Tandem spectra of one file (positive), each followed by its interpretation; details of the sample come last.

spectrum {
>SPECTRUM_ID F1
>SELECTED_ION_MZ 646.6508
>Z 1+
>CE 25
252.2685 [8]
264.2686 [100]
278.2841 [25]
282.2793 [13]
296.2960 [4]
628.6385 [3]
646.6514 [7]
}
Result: ceramide; Cer 18:1;O2/25:0; C43H85NO3; [M+H-H2O]+. Double-bond positions are not determined. Retention 14.5 min.

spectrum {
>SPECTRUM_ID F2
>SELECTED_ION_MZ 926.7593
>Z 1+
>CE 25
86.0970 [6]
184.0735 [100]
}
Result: Lipid: PC 46:2 (C54H104NO8P, [M+H]+). Retention 14.7 min.
Fragment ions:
  184.0735 = C5H15NO4P+
  86.0970 = C5H12N+

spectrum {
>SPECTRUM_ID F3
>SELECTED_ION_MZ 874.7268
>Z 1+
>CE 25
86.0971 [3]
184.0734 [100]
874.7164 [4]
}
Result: Likely formula C50H100NO8P ([M+H]+, ion C50H101NO8P+). Class: Glycerophospholipids. Retention 14.9 min.
Fragment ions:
  184.0734 = C5H15NO4P+

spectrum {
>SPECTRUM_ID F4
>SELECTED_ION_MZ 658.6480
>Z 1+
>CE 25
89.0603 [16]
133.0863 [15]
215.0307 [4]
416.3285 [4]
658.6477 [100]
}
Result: Likely formula C42H85NO2 ([M+Na]+, ion C42H85NNaO2+). This ion alone may not settle the call. Retention 14.9 min.

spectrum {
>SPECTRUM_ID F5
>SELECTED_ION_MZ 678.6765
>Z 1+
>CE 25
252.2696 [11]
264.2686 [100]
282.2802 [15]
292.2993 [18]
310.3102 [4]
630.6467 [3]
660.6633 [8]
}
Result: [M+H]+ of Cer 18:1;O2/26:0, C44H87NO3 (rule-based lipid annotation). Retention 14.9 min.
Fragment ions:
  282.2802 = C18H36NO+
  252.2696 = C17H34N+

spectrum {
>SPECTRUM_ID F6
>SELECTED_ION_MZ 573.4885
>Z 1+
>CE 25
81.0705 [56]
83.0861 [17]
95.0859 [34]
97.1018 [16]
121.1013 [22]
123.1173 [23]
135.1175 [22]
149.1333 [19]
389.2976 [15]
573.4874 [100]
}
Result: Level 4: C37H65O4+. Retention 15.2 min.
Fragment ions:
  573.4874 = C37H65O4+ precursor
  149.1333 = C11H17+
  135.1175 = C10H15+
  123.1173 = C9H15+
  121.1013 = C9H13+
  97.1018 = C7H13+
  95.0859 = C7H11+
  83.0861 = C6H11+
  81.0705 = C6H9+

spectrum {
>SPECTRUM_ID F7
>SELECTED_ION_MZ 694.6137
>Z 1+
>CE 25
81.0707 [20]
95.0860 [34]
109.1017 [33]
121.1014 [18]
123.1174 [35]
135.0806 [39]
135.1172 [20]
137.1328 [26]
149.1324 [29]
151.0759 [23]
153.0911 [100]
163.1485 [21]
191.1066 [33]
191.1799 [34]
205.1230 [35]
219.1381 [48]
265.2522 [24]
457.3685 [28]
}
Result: Likely formula C46H76O3 ([M+NH4]+, ion C46H80NO3+). Retention 15.6 min.
Chance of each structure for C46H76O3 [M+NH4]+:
  11% CCCCCCCCCCCCCCCCCC(=O)Oc1cc2c(c(C)c1C)OC(C)(CCC=C(C)CCC=C(C)CCC=C(C)C)CC2 (in silico)
  89% other
Fragment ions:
  219.1381 = C14H19O2+
  205.1230 = C13H17O2+
  191.1799 = C14H23+
  163.1485 = C12H19+
  153.0911 = C9H13O2+
  151.0759 = C9H11O2+
  149.1324 = C11H17+
  137.1328 = C10H17+
  135.1172 = C10H15+
  135.0806 = C9H11O+
  123.1174 = C9H15+
  121.1014 = C9H13+
  109.1017 = C8H13+
  95.0860 = C7H11+
  81.0707 = C6H9+

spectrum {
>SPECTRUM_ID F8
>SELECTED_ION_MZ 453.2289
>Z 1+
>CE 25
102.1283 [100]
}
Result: Unknown. Retention 15.7 min.

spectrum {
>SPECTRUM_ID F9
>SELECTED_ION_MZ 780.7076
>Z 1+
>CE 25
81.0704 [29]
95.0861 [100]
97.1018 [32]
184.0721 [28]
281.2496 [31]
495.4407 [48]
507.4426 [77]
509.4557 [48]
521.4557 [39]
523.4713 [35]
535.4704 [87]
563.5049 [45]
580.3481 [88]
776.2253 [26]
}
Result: Level 3: TG 45:1 | C48H90O6 | [M+NH4]+. Sum composition; the individual chains are not resolved. Retention 15.7 min.
Fragment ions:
  563.5049 = C36H67O4+
  507.4426 = C32H59O4+
  281.2496 = C18H33O2+
  97.1018 = C7H13+
  95.0861 = C7H11+
  81.0704 = C6H9+

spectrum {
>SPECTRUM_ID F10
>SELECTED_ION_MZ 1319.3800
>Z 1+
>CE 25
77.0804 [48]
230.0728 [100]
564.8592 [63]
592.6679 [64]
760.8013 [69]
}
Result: No annotation. Retention 15.7 min.

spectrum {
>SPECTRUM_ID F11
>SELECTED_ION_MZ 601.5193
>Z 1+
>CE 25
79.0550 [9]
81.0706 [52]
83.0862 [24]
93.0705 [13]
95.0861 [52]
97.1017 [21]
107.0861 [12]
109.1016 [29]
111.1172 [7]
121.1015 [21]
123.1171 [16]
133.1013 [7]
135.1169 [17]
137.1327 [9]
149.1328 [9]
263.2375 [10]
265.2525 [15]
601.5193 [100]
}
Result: The ion is C39H69O4+. Retention 15.9 min.
Fragment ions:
  601.5193 = C39H69O4+ precursor
  263.2375 = C18H31O+
  149.1328 = C11H17+
  137.1327 = C10H17+
  135.1169 = C10H15+
  133.1013 = C10H13+
  123.1171 = C9H15+
  121.1015 = C9H13+
  111.1172 = C8H15+
  109.1016 = C8H13+
  107.0861 = C8H11+
  97.1017 = C7H13+
  95.0861 = C7H11+
  93.0705 = C7H9+
  83.0862 = C6H11+
  81.0706 = C6H9+
  79.0550 = C6H7+

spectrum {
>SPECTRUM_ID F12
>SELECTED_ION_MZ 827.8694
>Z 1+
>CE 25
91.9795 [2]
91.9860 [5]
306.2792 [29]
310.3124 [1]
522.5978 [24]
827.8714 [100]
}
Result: Not annotated. Retention 15.9 min.

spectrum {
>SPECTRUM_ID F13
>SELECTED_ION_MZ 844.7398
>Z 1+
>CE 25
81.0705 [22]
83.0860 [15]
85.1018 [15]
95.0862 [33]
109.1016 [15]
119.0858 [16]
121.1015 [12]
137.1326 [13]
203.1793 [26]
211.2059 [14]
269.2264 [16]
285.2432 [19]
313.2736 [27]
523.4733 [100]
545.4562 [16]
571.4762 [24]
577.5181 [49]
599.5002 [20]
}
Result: Likely formula C53H94O6 ([M+NH4]+, ion C53H98NO6+). Retention 15.9 min.
Fragment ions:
  571.4762 = C37H63O4+
  523.4733 = C33H63O4+
  285.2432 = C17H33O3+
  211.2059 = C14H27O+
  137.1326 = C10H17+
  121.1015 = C9H13+
  119.0858 = C9H11+
  109.1016 = C8H13+
  95.0862 = C7H11+
  85.1018 = C6H13+
  83.0860 = C6H11+
  81.0705 = C6H9+

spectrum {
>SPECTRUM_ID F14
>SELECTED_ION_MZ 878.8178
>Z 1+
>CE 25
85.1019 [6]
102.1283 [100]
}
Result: The ion is C55H108NO6+. Retention 15.9 min.
Fragment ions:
  85.1019 = C6H13+

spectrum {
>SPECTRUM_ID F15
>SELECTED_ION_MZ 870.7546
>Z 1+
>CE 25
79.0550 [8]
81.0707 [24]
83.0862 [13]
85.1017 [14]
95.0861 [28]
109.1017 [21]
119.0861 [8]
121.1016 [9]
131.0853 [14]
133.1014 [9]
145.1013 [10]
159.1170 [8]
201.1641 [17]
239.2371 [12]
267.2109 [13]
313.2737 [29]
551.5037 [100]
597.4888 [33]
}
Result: Lipid: TG 52:5 (C55H96O6, [M+NH4]+). Retention 16.0 min.
Fragment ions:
  201.1641 = C15H21+
  159.1170 = C12H15+
  145.1013 = C11H13+
  133.1014 = C10H13+
  131.0853 = C10H11+
  121.1016 = C9H13+
  119.0861 = C9H11+
  109.1017 = C8H13+
  95.0861 = C7H11+
  85.1017 = C6H13+
  83.0862 = C6H11+
  81.0707 = C6H9+
  79.0550 = C6H7+

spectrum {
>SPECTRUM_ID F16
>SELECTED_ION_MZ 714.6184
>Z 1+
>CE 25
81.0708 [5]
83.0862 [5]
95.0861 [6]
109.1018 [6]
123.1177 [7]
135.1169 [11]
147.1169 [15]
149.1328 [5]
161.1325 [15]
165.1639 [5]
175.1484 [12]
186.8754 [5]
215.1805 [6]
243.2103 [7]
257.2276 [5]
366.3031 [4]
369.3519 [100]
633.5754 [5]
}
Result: [M+NH4]+ of CE 22:6, C49H76O2 (rule-based lipid annotation). Retention 16.1 min.
Fragment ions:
  257.2276 = C19H29+
  215.1805 = C16H23+
  175.1484 = C13H19+
  165.1639 = C12H21+
  161.1325 = C12H17+
  149.1328 = C11H17+
  147.1169 = C11H15+
  135.1169 = C10H15+
  123.1177 = C9H15+
  109.1018 = C8H13+
  95.0861 = C7H11+
  83.0862 = C6H11+
  81.0708 = C6H9+

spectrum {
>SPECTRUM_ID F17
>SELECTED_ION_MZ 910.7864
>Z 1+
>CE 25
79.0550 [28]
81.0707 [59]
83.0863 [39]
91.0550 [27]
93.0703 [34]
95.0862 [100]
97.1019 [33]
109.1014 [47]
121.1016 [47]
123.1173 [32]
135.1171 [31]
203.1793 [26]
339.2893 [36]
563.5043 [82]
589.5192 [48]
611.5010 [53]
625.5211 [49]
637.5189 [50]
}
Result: [M+NH4]+ of TG 55:6, C58H100O6 (rule-based lipid annotation). Only the total of carbons and double bonds is known. Retention 16.1 min.
Fragment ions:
  625.5211 = C41H69O4+
  135.1171 = C10H15+
  123.1173 = C9H15+
  121.1016 = C9H13+
  109.1014 = C8H13+
  97.1019 = C7H13+
  95.0862 = C7H11+
  93.0703 = C7H9+
  91.0550 = C7H7+
  83.0863 = C6H11+
  81.0707 = C6H9+
  79.0550 = C6H7+

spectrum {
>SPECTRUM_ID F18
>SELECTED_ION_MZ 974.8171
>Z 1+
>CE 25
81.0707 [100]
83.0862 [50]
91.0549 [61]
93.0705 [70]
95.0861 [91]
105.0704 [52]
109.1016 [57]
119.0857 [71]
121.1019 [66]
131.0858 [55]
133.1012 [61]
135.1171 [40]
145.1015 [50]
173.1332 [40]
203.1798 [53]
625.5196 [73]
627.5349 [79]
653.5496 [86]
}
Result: Best ion formula, uncertain: C63H108NO6+. Retention 16.1 min.
Fragment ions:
  203.1798 = C15H23+
  173.1332 = C13H17+
  145.1015 = C11H13+
  135.1171 = C10H15+
  133.1012 = C10H13+
  131.0858 = C10H11+
  121.1019 = C9H13+
  119.0857 = C9H11+
  109.1016 = C8H13+
  105.0704 = C8H9+
  95.0861 = C7H11+
  93.0705 = C7H9+
  91.0549 = C7H7+
  83.0862 = C6H11+
  81.0707 = C6H9+

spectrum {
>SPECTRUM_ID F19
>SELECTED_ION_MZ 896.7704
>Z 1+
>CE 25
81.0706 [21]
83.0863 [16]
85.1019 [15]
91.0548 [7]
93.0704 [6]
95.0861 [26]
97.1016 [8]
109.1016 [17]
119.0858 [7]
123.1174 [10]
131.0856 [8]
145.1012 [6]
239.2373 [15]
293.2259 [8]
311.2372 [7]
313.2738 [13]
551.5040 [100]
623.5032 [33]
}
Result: Level 3: TG 54:6 | C57H98O6 | [M+NH4]+. Sum composition; the individual chains are not resolved. Retention 16.1 min.
Fragment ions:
  239.2373 = C16H31O+
  145.1012 = C11H13+
  131.0856 = C10H11+
  123.1174 = C9H15+
  119.0858 = C9H11+
  109.1016 = C8H13+
  97.1016 = C7H13+
  95.0861 = C7H11+
  93.0704 = C7H9+
  91.0548 = C7H7+
  85.1019 = C6H13+
  83.0863 = C6H11+
  81.0706 = C6H9+

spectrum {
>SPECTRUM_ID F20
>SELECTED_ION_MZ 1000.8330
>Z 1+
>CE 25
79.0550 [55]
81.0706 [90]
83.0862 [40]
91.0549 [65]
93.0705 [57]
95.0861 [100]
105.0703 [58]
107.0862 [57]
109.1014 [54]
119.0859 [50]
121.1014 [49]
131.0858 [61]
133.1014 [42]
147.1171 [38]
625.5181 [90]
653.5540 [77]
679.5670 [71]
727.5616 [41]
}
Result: Best ion formula, uncertain: C65H110NO6+. Retention 16.1 min.
Fragment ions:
  653.5540 = C43H73O4+
  147.1171 = C11H15+
  133.1014 = C10H13+
  131.0858 = C10H11+
  121.1014 = C9H13+
  119.0859 = C9H11+
  109.1014 = C8H13+
  107.0862 = C8H11+
  105.0703 = C8H9+
  95.0861 = C7H11+
  93.0705 = C7H9+
  91.0549 = C7H7+
  83.0862 = C6H11+
  81.0706 = C6H9+
  79.0550 = C6H7+

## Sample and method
Organism: Homo sapiens
Mass spectrometer: Thermo Q Exactive Orbitrap
Strain: RCC4
Medium: DMEM with 10% fetal bovine serum
Extract: methanol-chloroform lipid extraction
Genotype: STBD1 knockdown (shSTBD1)
Method: positive ion mode
Material: renal cancer cells
Title: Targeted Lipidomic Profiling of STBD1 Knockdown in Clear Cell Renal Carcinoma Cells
